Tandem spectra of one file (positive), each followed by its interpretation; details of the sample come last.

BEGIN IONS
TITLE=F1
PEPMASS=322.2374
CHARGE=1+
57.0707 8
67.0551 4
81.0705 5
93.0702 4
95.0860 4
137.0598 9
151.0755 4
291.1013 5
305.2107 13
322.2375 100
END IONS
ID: The ion is C19H32NO3+. (p = 0.95). CE 27.5.
Assigned peaks: 57.0707 = C4H9+; 67.0551 = C5H7+; 81.0705 = C6H9+; 93.0702 = C7H9+; 95.0860 = C7H11+; 137.0598 = C8H9O2+; 151.0755 = C9H11O2+; 305.2107 = C19H29O3+; 322.2375 = C19H32NO3+ (precursor)

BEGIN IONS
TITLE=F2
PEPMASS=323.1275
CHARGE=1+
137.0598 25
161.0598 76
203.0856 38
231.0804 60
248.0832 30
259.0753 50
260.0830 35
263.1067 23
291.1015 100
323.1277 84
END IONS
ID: The ion is C20H19O4+. (p = 1.00). CE 27.5.
Assigned peaks: 137.0598 = C8H9O2+; 161.0598 = C10H9O2+; 203.0856 = C16H11+; 231.0804 = C17H11O+; 248.0832 = C17H12O2+•; 259.0753 = C18H11O2+; 260.0830 = C18H12O2+•; 263.1067 = C18H15O2+; 291.1015 = C19H15O3+; 323.1277 = C20H19O4+ (precursor)

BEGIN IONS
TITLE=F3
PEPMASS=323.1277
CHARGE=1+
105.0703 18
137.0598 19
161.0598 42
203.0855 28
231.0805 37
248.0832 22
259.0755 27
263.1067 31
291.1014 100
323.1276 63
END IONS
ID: The ion is C20H19O4+. (p = 1.00). CE 27.5.
Assigned peaks: 105.0703 = C8H9+; 137.0598 = C8H9O2+; 161.0598 = C10H9O2+; 203.0855 = C16H11+; 231.0805 = C17H11O+; 248.0832 = C17H12O2+•; 259.0755 = C18H11O2+; 263.1067 = C18H15O2+; 291.1014 = C19H15O3+; 323.1276 = C20H19O4+ (precursor)

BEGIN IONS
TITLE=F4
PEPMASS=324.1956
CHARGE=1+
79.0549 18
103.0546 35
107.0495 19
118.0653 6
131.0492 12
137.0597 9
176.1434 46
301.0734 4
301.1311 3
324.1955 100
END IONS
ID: The ion is C21H26NO2+. (p = 0.99). CE 27.5.
Assigned peaks: 79.0549 = C6H7+; 103.0546 = C8H7+; 107.0495 = C7H7O+; 118.0653 = C8H8N+; 131.0492 = C9H7O+; 137.0597 = C8H9O2+; 176.1434 = C12H18N+; 324.1955 = C21H26NO2+ (precursor)

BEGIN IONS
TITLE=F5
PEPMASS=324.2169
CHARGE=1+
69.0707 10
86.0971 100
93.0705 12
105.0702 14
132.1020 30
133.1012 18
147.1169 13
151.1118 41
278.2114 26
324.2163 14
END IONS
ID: Neutral formula C18H29NO4 ([M+H]+); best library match JA-L-Ile, SMILES CCC=CCC1C(=O)CCC1CC(=O)NC(C(=O)O)C(C)CC. Stereochemistry is not determined. (Organic acids and derivatives > Carboxylic acids and derivatives). CE 27.5.
Assigned peaks: 69.0707 = C5H9+; 86.0971 = C5H12N+; 93.0705 = C7H9+; 105.0702 = C8H9+; 132.1020 = C6H14NO2+; 133.1012 = C10H13+; 147.1169 = C11H15+; 151.1118 = C10H15O+; 278.2114 = C17H28NO2+; 324.2163 = C18H30NO4+ (precursor)

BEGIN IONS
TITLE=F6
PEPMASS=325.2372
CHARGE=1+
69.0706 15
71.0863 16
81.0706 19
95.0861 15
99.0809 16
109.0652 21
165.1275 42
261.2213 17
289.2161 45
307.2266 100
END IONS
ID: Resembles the [M+H]+ spectrum of FA 18:2;O (m/z 297.2424); the precursor differs by +CO. That gives C19H32O4 ([M+H]+). The formula is firmer than the structure. CE 27.5.
Assigned peaks: 81.0706 = C6H9+; 95.0861 = C7H11+; 99.0809 = C6H11O+; 109.0652 = C7H9O+; 165.1275 = C11H17O+; 261.2213 = C18H29O+; 289.2161 = C19H29O2+; 307.2266 = C19H31O3+

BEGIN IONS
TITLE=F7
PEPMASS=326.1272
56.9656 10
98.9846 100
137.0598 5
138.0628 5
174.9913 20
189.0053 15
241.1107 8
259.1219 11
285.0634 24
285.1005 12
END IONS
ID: Unassigned. CE 27.5.

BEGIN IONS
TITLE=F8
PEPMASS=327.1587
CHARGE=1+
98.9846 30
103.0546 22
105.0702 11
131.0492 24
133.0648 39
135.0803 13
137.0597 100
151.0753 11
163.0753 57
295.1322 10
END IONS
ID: The ion is C20H23O4+. (p = 1.00). CE 27.5.
Candidates, with the chance of each: Secoisolariciresinol, COc1cc(CC(CO)C(CO)Cc2ccc(O)c(OC)c2)ccc1O as [M+H-2H2O]+ 0.30; COc1ccc2c(c1)CC(C1COc3ccc(OC)cc3C1)CO2 as [M+H]+ 0.03; not listed 0.67
Assigned peaks: 103.0546 = C8H7+; 105.0702 = C8H9+; 131.0492 = C9H7O+; 133.0648 = C9H9O+; 135.0803 = C9H11O+; 137.0597 = C8H9O2+; 151.0753 = C9H11O2+; 163.0753 = C10H11O2+; 295.1322 = C19H19O3+

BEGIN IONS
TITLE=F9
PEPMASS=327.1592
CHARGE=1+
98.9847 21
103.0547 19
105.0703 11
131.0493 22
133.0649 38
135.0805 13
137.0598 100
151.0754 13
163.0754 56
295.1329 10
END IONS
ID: The ion is C20H23O4+. (p = 1.00). CE 27.5.
Candidates, with the chance of each: Secoisolariciresinol, COc1cc(CC(CO)C(CO)Cc2ccc(O)c(OC)c2)ccc1O as [M+H-2H2O]+ 0.30; COc1ccc2c(c1)CC(C1COc3ccc(OC)cc3C1)CO2 as [M+H]+ 0.03; not listed 0.67
Assigned peaks: 103.0547 = C8H7+; 105.0703 = C8H9+; 131.0493 = C9H7O+; 133.0649 = C9H9O+; 135.0805 = C9H11O+; 137.0598 = C8H9O2+; 151.0754 = C9H11O2+; 163.0754 = C10H11O2+; 295.1329 = C19H19O3+

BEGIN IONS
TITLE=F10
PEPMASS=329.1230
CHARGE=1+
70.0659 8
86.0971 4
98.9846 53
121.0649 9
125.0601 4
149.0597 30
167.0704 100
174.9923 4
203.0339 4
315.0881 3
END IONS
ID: Ion C15H21O8+, likely [M+H]+ of C15H20O8; structure open. Likely class: Organooxygen compounds. (p = 0.99). CE 27.5.
Assigned peaks: 121.0649 = C8H9O+; 149.0597 = C9H9O2+; 167.0704 = C9H11O3+

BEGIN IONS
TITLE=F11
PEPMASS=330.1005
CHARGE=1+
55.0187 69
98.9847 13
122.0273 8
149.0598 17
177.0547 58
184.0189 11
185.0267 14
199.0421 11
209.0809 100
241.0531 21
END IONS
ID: The ion is C14H20NO6S+. (p = 1.00). CE 27.5.
Assigned peaks: 55.0187 = C3H3O+; 122.0273 = C3H8NO2S+; 149.0598 = C9H9O2+; 177.0547 = C10H9O3+; 184.0189 = C8H8O3S+•; 185.0267 = C8H9O3S+; 199.0421 = C9H11O3S+; 209.0809 = C11H13O4+; 241.0531 = C11H13O4S+

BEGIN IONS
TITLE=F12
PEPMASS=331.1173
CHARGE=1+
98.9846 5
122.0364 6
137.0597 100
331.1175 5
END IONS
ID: Ion C18H19O6+, likely [M+H]+ of C18H18O6; structure open. (p = 0.92). CE 27.5.
Assigned peaks: 137.0597 = C8H9O2+; 331.1175 = C18H19O6+ (precursor)

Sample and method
Study organism: Hemerocallis fulva
Mass spectrometer: Q Exactive
Project: Reference metabolome of Hemerocallis fulva, several tissues, redundant spectra removed
